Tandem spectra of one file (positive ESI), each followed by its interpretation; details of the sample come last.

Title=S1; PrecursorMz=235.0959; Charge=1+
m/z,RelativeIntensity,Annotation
129.069,0.15,C10H9+ (loss of C3H6O4)
145.065,0.33,C10H9O+ (loss of C3H6O3)
147.081,0.05,C10H11O+ (loss of C3H4O3)
157.065,0.15,C11H9O+ (loss of C2H6O3)
161.096,0.05,C11H13O+ (loss of C2H2O3)
173.059,0.47,C11H9O2+ (loss of C2H6O2)
175.075,0.20,C11H11O2+ (loss of C2H4O2)
185.060,0.06,C12H9O2+ (loss of CH6O2)
187.076,0.13,C12H11O2+ (loss of CH4O2)
189.055,0.04,C11H9O3+ (loss of C2H6O)
189.091,0.07,C12H13O2+ (loss of CH2O2)
190.062,0.07,C11H10O3+•
190.096,0.03,
202.063,0.06,C12H10O3+•
205.086,0.03,C12H13O3+ (loss of CH2O)
217.086,0.21,C13H13O3+ (loss of H2O)
235.096,1.00,C13H15O4+ precursor
ID: Composition C13H15O4+; not identified further. Estimated probability 1.00. It comes off at 2.5 min.

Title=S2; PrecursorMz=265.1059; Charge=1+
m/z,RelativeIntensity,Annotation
109.066,0.04,C7H9O+ (loss of C7H8O4)
131.085,0.25,C10H11+ (loss of C4H6O5)
141.070,0.06,C11H9+ (loss of C3H8O5)
144.057,0.05,C10H8O+•
145.065,0.08,C10H9O+ (loss of C4H8O4)
159.080,0.43,C11H11O+ (loss of C3H6O4)
161.059,0.06,
169.064,0.08,C12H9O+ (loss of C2H8O4)
175.075,0.08,C11H11O2+ (loss of C3H6O3)
176.083,0.04,
181.086,0.06,C10H13O3+ (loss of C4H4O2)
187.075,0.41,C12H11O2+ (loss of C2H6O3)
192.911,0.04,
201.051,0.04,
204.077,0.05,C12H12O3+•
205.086,0.17,C12H13O3+ (loss of C2H4O2)
215.071,0.06,C13H11O3+ (loss of CH6O2)
219.101,0.22,C13H15O3+ (loss of CH2O2)
229.086,0.07,C14H13O3+ (loss of 2 H2O)
232.074,0.07,C13H12O4+•
247.095,0.29,C14H15O4+ (loss of H2O)
265.105,1.00,C14H17O5+ precursor
ID: Composition C14H17O5+; not identified further. Estimated probability 0.93. It comes off at 2.4 min.

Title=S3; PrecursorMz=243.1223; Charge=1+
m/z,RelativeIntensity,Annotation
57.034,0.05,C3H5O+ (loss of C9H14O4)
79.054,0.10,C6H7+ (loss of C6H12O5)
81.070,0.20,C6H9+ (loss of C6H10O5)
95.085,0.30,C7H11+ (loss of C5H8O5)
101.023,0.03,
105.070,0.17,C8H9+ (loss of C4H10O5)
123.080,1.00,C8H11O+ (loss of C4H8O4)
124.084,0.04,
133.065,0.03,
141.091,0.17,C8H13O2+ (loss of C4H6O3)
149.023,0.03,
151.075,0.35,C9H11O2+ (loss of C3H8O3)
169.086,0.09,C9H13O3+ (loss of C3H6O2)
181.050,0.02,
187.096,0.16,C9H15O4+ (loss of C3H4O)
215.071,0.03,
225.055,0.11,
243.122,0.16,C12H19O5+ precursor
ID: Composition C12H19O5+; not identified further. Estimated probability 0.99. It comes off at 2.4 min.

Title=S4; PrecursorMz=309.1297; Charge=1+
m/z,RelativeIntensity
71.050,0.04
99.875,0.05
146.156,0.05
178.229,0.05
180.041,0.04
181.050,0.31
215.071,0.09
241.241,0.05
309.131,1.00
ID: Unknown. It comes off at 2.2 min.

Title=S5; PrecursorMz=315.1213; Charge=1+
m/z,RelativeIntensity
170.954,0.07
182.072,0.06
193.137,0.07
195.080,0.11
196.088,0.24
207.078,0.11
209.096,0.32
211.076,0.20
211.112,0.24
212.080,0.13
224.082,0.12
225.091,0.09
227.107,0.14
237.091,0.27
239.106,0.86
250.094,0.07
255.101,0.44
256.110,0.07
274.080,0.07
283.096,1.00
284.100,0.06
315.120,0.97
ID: Unknown. It comes off at 2.4 min.

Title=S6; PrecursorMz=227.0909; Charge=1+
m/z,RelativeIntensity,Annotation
103.054,0.02,
121.065,0.08,C8H9O+ (loss of C3H6O4)
131.049,0.06,C9H7O+ (loss of C2H8O4)
137.059,0.10,C8H9O2+ (loss of C3H6O3)
140.047,0.05,
149.059,0.18,C9H9O2+ (loss of C2H6O3)
155.070,0.06,C8H11O3+ (loss of C3H4O2)
159.044,0.02,
167.070,1.00,C9H11O3+ (loss of C2H4O2)
168.074,0.06,
177.055,0.35,C10H9O3+ (loss of CH6O2)
181.049,0.06,C9H9O4+ (loss of C2H6O)
209.081,0.06,C11H13O4+ (loss of H2O)
ID: C11H15O5+; most likely C11H14O5 as [M+H]+. No structure assigned. Estimated probability 0.98. It comes off at 2.5 min.

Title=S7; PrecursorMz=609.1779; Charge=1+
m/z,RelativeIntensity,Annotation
61.966,0.03,
65.005,0.03,
65.015,0.03,
65.973,0.03,
96.077,0.03,
205.047,1.00,C9H10NaO4+
239.820,0.03,
266.076,0.05,
267.083,0.46,C11H16NaO6+
358.385,0.03,
365.084,0.07,C15H18NaO9+
522.218,0.04,
609.176,0.77,C26H34NaO15+ precursor
ID: C26H34NaO15+; most likely C26H34O15 as [M+Na]+. No structure assigned. Estimated probability 0.96. It comes off at 2.5 min.
Chance of each structure for C26H34O15 [M+Na]+: COc1cc(C(=O)OCC2OC(OC(CO)C(O)c3cc(OC)c(O)c(OC)c3)C(O)C(O)C2O)cc(OC)c1O 0.22; COc1cc(C(=O)OCC2OC(Oc3c(OC)cc(C(O)C(O)CO)cc3OC)C(O)C(O)C2O)cc(OC)c1O (in silico) 0.15; not listed 0.63

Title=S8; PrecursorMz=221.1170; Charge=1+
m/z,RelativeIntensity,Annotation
55.055,0.07,C4H7+ (loss of C9H10O3)
83.049,0.06,C5H7O+ (loss of C8H10O2)
85.028,0.28,C4H5O2+ (loss of C9H12O)
97.028,0.25,C5H5O2+ (loss of C8H12O)
101.060,0.09,C5H9O2+ (loss of C8H8O)
122.024,0.10,
133.065,0.08,C9H9O+ (loss of C4H8O2)
137.059,0.06,C8H9O2+ (loss of C5H8O)
143.086,0.08,C11H11+ (loss of C2H6O3)
146.072,0.07,
147.079,0.08,
161.060,0.23,C10H9O2+ (loss of C3H8O)
161.096,0.24,C11H13O+ (loss of C2H4O2)
162.067,0.10,C10H10O2+•
175.075,1.00,C11H11O2+ (loss of C2H6O)
175.111,0.12,C12H15O+ (loss of CH2O2)
177.091,0.29,C11H13O2+ (loss of C2H4O)
189.091,0.22,C12H13O2+ (loss of CH4O)
200.893,0.06,
203.106,0.35,C13H15O2+ (loss of H2O)
206.058,0.11,
221.117,0.84,C13H17O3+ precursor
ID: Composition C13H17O3+; not identified further. Estimated probability 1.00. It comes off at 2.3 min.

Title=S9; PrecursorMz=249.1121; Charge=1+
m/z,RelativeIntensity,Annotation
115.054,0.02,C9H7+ (loss of C5H10O4)
129.070,0.09,C10H9+ (loss of C4H8O4)
131.085,0.18,C10H11+ (loss of C4H6O4)
141.070,0.04,C11H9+ (loss of C3H8O4)
143.085,0.02,C11H11+ (loss of C3H6O4)
144.057,0.02,
148.111,0.05,
157.065,0.06,C11H9O+ (loss of C3H8O3)
159.080,0.35,C11H11O+ (loss of C3H6O3)
161.096,0.10,C11H13O+ (loss of C3H4O3)
170.072,0.02,
171.080,0.04,C12H11O+ (loss of C2H6O3)
173.059,0.02,C11H9O2+ (loss of C3H8O2)
175.075,0.02,C11H11O2+ (loss of C3H6O2)
187.075,0.22,C12H11O2+ (loss of C2H6O2)
189.091,0.14,C12H13O2+ (loss of C2H4O2)
204.077,0.11,C12H12O3+•
216.078,0.02,
219.102,0.04,C13H15O3+ (loss of CH2O)
221.117,0.05,C13H17O3+ (loss of CO)
231.101,0.08,C14H15O3+ (loss of H2O)
249.112,1.00,C14H17O4+ precursor
ID: Composition C14H17O4+; not identified further. Estimated probability 1.00. It comes off at 2.4 min.

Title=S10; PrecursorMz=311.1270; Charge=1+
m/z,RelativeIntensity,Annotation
183.080,0.05,C13H11O+ (loss of C6H8O3)
199.075,0.02,
211.075,1.00,C14H11O2+ (loss of C5H8O2)
212.078,0.06,
225.091,0.12,C15H13O2+ (loss of C4H6O2)
235.075,0.02,
237.091,0.03,
249.091,0.02,
251.107,0.05,C17H15O2+ (loss of C2H4O2)
253.086,0.18,C16H13O3+ (loss of C3H6O)
257.095,0.03,
269.117,0.04,C17H17O3+ (loss of C2H2O)
275.106,0.05,C19H15O2+ (loss of 2 H2O)
293.117,0.04,
311.127,0.05,C19H19O4+ precursor
ID: Composition C19H19O4+; not identified further. Estimated probability 1.00. It comes off at 2.3 min.

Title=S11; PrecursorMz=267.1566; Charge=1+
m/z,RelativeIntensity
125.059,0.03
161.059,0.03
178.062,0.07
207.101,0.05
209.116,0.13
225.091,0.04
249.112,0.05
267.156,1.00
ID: Not annotated. It comes off at 2.5 min.

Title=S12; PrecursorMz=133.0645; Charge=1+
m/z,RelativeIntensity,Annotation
55.018,0.07,C3H3O+ (loss of C6H6)
72.937,0.05,
79.054,0.16,C6H7+ (loss of C3H2O)
91.054,0.03,
103.054,0.12,C8H7+ (loss of CH2O)
105.070,1.00,C8H9+ (loss of CO)
106.073,0.05,
133.065,0.54,C9H9O+ precursor
ID: Composition C9H9O+; not identified further. Estimated probability 1.00. It comes off at 2.3 min.

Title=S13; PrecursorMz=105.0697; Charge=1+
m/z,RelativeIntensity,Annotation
51.023,0.01,
53.039,0.05,C4H5+ (loss of C4H4)
58.066,0.01,
79.054,0.22,C6H7+ (loss of C2H2)
81.034,0.01,
95.049,0.03,
97.008,0.02,
103.054,0.17,
105.070,1.00,C8H9+ precursor
ID: Composition C8H9+; not identified further. Possibly formed in the source. Estimated probability 1.00. It comes off at 2.4 min.

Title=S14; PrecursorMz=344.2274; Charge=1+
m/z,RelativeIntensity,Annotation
61.045,0.02,
89.060,1.00,C4H9O2+ from *CCOCCO
123.044,0.06,C7H7O2+
133.086,0.68,C6H13O3+ from *CCOCCOCCO
177.112,0.13,C8H17O4+ from *CCOCCOCCOCCO
211.075,0.15,
218.109,0.04,
282.103,0.04,
327.199,0.23,
ID: Best structure, with high confidence: heptaethylene glycol, OCCOCCOCCOCCOCCOCCOCCO (C14H30O8, [M+NH4]+). Class: Organooxygen compounds. Estimated probability 0.94. It comes off at 2.3 min.
Chance of each structure for C14H30O8 [M+NH4]+: heptaethylene glycol, OCCOCCOCCOCCOCCOCCOCCO 0.94; not listed 0.06

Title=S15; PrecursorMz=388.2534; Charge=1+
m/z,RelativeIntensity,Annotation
87.044,0.03,
89.060,1.00,C4H9O2+ from *CCOCCO
107.070,0.03,
133.086,0.60,C6H13O3+ from *CCOCCOCCO
134.089,0.02,
177.112,0.16,C8H17O4+ from *CCOCCOCCOCCO
283.174,0.02,
371.227,0.15,C16H35O9+ (loss of NH3)
ID: Best structure, with high confidence: Octaethylene glycol, OCCOCCOCCOCCOCCOCCOCCOCCO (C16H34O9, [M+NH4]+). Estimated probability 0.90. It comes off at 2.5 min.
Chance of each structure for C16H34O9 [M+NH4]+: Octaethylene glycol, OCCOCCOCCOCCOCCOCCOCCOCCO 0.90; not listed 0.10

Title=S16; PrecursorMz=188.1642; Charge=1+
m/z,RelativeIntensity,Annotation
69.034,0.03,
85.101,0.04,C6H13+ (loss of C4H9NO2)
86.060,0.55,C4H8NO+ (loss of C6H14O)
87.044,0.77,C4H7O2+ (loss of C6H15N)
102.128,0.23,C6H16N+ (loss of C4H6O2)
147.117,0.03,
161.096,0.03,
170.154,0.11,C10H20NO+ (loss of H2O)
171.116,0.05,
188.164,1.00,C10H22NO2+ precursor
ID: C10H22NO2+; most likely C10H21NO2 as [M+H]+. No structure assigned. Class: Carboxylic acids and derivatives. Estimated probability 0.99. It comes off at 2.3 min.
Chance of each structure for C10H21NO2 [M+H]+: 4-(hexylamino)butanoic acid, CCCCCCNCCCC(=O)O 0.48; not listed 0.52

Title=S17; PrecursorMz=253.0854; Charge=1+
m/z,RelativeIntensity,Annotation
155.086,0.03,
179.085,0.05,C14H11+ (loss of C2H2O3)
183.080,0.09,C13H11O+ (loss of C3H2O2)
207.081,0.11,C15H11O+ (loss of CH2O2)
211.075,1.00,C14H11O2+ (loss of C2H2O)
212.077,0.08,
225.091,0.12,C15H13O2+ (loss of CO)
235.075,0.23,C16H11O2+ (loss of H2O)
235.097,0.04,
253.085,0.86,C16H13O3+ precursor
ID: Composition C16H13O3+; not identified further. Estimated probability 1.00. It comes off at 2.5 min.

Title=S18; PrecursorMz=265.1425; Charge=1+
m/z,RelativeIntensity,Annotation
95.049,0.18,C6H7O+ (loss of C9H14O3)
105.070,0.20,C8H9+ (loss of C7H12O4)
111.044,0.46,C6H7O2+ (loss of C9H14O2)
119.085,0.17,C9H11+ (loss of C6H10O4)
131.085,0.13,C10H11+ (loss of C5H10O4)
133.065,0.18,C9H9O+ (loss of C6H12O3)
145.064,0.09,C10H9O+ (loss of C5H12O3)
145.101,0.18,C11H13+ (loss of C4H8O4)
147.080,0.32,C10H11O+ (loss of C5H10O3)
159.080,0.25,C11H11O+ (loss of C4H10O3)
159.117,0.21,C12H15+ (loss of C3H6O4)
161.097,0.10,C11H13O+ (loss of C4H8O3)
175.075,0.40,C11H11O2+ (loss of C4H10O2)
187.112,0.21,C13H15O+ (loss of C2H6O3)
189.091,0.15,C12H13O2+ (loss of C3H8O2)
193.086,0.62,C11H13O3+ (loss of C4H8O)
201.127,0.09,C14H17O+ (loss of CH2O2 + H2O)
211.112,0.10,C15H15O+ (loss of 3 H2O)
223.076,0.11,
229.121,0.10,C15H17O2+ (loss of 2 H2O)
247.133,0.12,C15H19O3+ (loss of H2O)
265.144,1.00,C15H21O4+ precursor
ID: Composition C15H21O4+; not identified further. Estimated probability 1.00. It comes off at 2.6 min.

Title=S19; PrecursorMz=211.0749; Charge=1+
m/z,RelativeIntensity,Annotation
55.018,0.02,C3H3O+ (loss of C11H8O)
105.070,0.01,
123.044,0.01,C7H7O2+ (loss of C7H4)
129.070,0.01,C10H9+ (loss of C4H2O2)
133.101,0.01,
141.070,0.02,C11H9+ (loss of C3H2O2)
152.062,0.01,
153.070,0.07,C12H9+ (loss of C2H2O2)
154.078,0.02,
155.085,0.14,C12H11+ (loss of C2O2)
165.070,0.13,C13H9+ (loss of CH2O2)
167.070,0.02,
168.057,0.04,C12H8O+•
169.065,0.02,C12H9O+ (loss of C2H2O)
178.057,0.01,
181.065,0.06,C13H9O+ (loss of CH2O)
183.080,0.25,C13H11O+ (loss of CO)
184.083,0.01,
193.064,0.06,C14H9O+ (loss of H2O)
193.085,0.03,
196.052,0.02,
211.075,1.00,C14H11O2+ precursor
ID: Composition C14H11O2+; not identified further. Estimated probability 1.00. Co-elutes with S17, which gives this ion as a fragment: possibly formed in the source. It comes off at 2.5 min.

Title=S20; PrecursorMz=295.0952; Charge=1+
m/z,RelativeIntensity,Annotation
183.079,0.02,
193.100,0.02,
207.079,0.02,
211.075,0.67,C14H11O2+ (loss of C4H4O2)
212.079,0.03,
221.096,0.08,C16H13O+ (loss of C2H2O3)
231.080,0.09,C17H11O+ (loss of CH2O2 + H2O)
235.075,0.12,C16H11O2+ (loss of C2H4O2)
249.091,1.00,C17H13O2+ (loss of CH2O2)
250.094,0.06,
267.101,0.25,C17H15O3+ (loss of CO)
277.084,0.09,
295.093,0.37,C18H15O4+ precursor
ID: C18H15O4+; most likely C18H14O4 as [M+H]+. No structure assigned. Estimated probability 0.91. It comes off at 2.4 min.

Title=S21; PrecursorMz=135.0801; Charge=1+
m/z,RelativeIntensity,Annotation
53.041,0.02,
55.018,0.13,C3H3O+ (loss of C6H8)
55.935,0.03,
69.034,0.12,C4H5O+ (loss of C5H6)
79.054,0.45,C6H7+ (loss of C3H4O)
91.054,0.40,C7H7+ (loss of C2H4O)
93.070,0.18,C7H9+ (loss of C2H2O)
95.049,0.03,C6H7O+ (loss of C3H4)
105.070,0.19,C8H9+ (loss of CH2O)
107.049,0.19,C7H7O+ (loss of C2H4)
107.085,0.56,C8H11+ (loss of CO)
108.044,0.03,
109.065,0.05,C7H9O+ (loss of C2H2)
115.054,0.14,
117.070,0.25,C9H9+ (loss of H2O)
135.080,1.00,C9H11O+ precursor
ID: Composition C9H11O+; not identified further. Possibly formed in the source. Estimated probability 1.00. It comes off at 2.2 min.

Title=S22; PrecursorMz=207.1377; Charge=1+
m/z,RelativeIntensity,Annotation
81.070,0.08,C6H9+ (loss of C7H10O2)
85.028,0.99,C4H5O2+ (loss of C9H14)
93.070,0.05,C7H9+ (loss of C6H10O2)
95.085,0.04,
105.070,0.05,C8H9+ (loss of C5H10O2)
107.085,0.08,C8H11+ (loss of C5H8O2)
109.101,0.22,C8H13+ (loss of C5H6O2)
119.085,0.08,C9H11+ (loss of C4H8O2)
121.065,0.04,
121.101,0.14,C9H13+ (loss of C4H6O2)
123.117,1.00,C9H15+ (loss of C4H4O2)
124.120,0.06,
125.059,0.11,C7H9O2+ (loss of C6H10)
141.055,0.02,
145.101,0.05,C11H13+ (loss of C2H6O2)
147.080,0.11,C10H11O+ (loss of C3H8O)
147.117,0.12,C11H15+ (loss of C2H4O2)
149.096,0.26,C10H13O+ (loss of C3H6O)
151.075,0.05,C9H11O2+ (loss of C4H8)
161.096,0.05,C11H13O+ (loss of C2H6O)
189.127,0.17,C13H17O+ (loss of H2O)
207.138,0.81,C13H19O2+ precursor
ID: Composition C13H19O2+; not identified further. Estimated probability 0.99. It comes off at 2.3 min.

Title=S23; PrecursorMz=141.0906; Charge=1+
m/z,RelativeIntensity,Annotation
67.055,0.19,C5H7+ (loss of C3H6O2)
67.935,0.12,
72.937,0.21,
74.097,0.47,
75.100,0.11,
79.054,0.28,C6H7+ (loss of C2H6O2)
81.070,0.56,C6H9+ (loss of C2H4O2)
90.948,0.12,
95.049,0.11,C6H7O+ (loss of C2H6O)
95.085,1.00,C7H11+ (loss of CH2O2)
97.065,0.10,C6H9O+ (loss of C2H4O)
99.081,0.03,
105.070,0.10,C8H9+ (loss of 2 H2O)
113.964,0.20,
116.966,0.10,
117.966,0.06,
118.968,0.07,
123.080,0.32,C8H11O+ (loss of H2O)
125.023,0.05,
126.972,0.04,
131.974,0.13,
141.091,0.11,C8H13O2+ precursor
ID: Composition C8H13O2+; not identified further. Estimated probability 1.00. It comes off at 2.4 min.

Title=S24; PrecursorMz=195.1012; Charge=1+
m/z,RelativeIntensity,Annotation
58.066,0.19,
79.054,0.05,C6H7+ (loss of C5H8O3)
91.054,0.05,C7H7+ (loss of C4H8O3)
103.054,0.04,C8H7+ (loss of C3H8O3)
105.070,0.05,C8H9+ (loss of C3H6O3)
107.049,1.00,C7H7O+ (loss of C4H8O2)
113.964,0.06,
117.070,0.04,C9H9+ (loss of C2H6O3)
125.060,0.05,C7H9O2+ (loss of C4H6O)
131.974,0.04,
135.044,0.63,C8H7O2+ (loss of C3H8O)
135.080,0.46,C9H11O+ (loss of C2H4O2)
136.047,0.08,
151.039,0.14,C8H7O3+ (loss of C3H8)
154.062,0.04,
163.039,0.04,
163.075,0.50,C10H11O2+ (loss of CH4O)
167.070,0.55,C9H11O3+ (loss of C2H4)
179.033,0.26,
180.037,0.06,
180.078,0.10,
195.101,0.64,C11H15O3+ precursor
ID: Composition C11H15O3+; not identified further. Estimated probability 1.00. It comes off at 2.3 min.

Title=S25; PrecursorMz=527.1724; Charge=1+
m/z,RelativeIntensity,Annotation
56.961,0.01,
58.072,0.02,
60.068,0.02,
85.877,0.02,
139.867,0.02,
169.047,0.03,C6H10NaO4+
185.042,0.04,C6H10NaO5+
220.070,0.20,C10H13NaO4+•
221.078,0.05,C10H14NaO4+
243.725,0.02,
267.083,0.03,C11H16NaO6+
329.085,0.16,C12H18NaO9+ (loss of C10H14O4)
383.130,0.04,C16H24NaO9+ (loss of C6H8O4)
449.545,0.02,
465.173,0.09,C21H30NaO10+ (loss of CH2O3)
467.150,0.04,
527.172,1.00,C22H32NaO13+ precursor
ID: C22H32NaO13+; most likely C22H32O13 as [M+Na]+. No structure assigned. Class: Saccharolipids. Estimated probability 0.95. It comes off at 2.5 min.
Chance of each structure for C22H32O13 [M+Na]+: COc1cc(CCO)cc(OC)c1OC1OC(COC(=O)CC(C)(O)CC(=O)O)C(O)C(O)C1O (in silico) 0.10; COc1cc(CC(O)CO)ccc1OC1OC(COC(=O)CC(C)(O)CC(=O)O)C(O)C(O)C1O (in silico) 0.04; not listed 0.86

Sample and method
Source: Homo sapiens
Acquired on: Q Exactive
Extract: ethanol-water (9:1)
Treatment: baseline (normal sleep)
Material: stool
Method: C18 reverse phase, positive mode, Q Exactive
Time: visit 2
Dataset: ONR Primary - Stool
MassIVE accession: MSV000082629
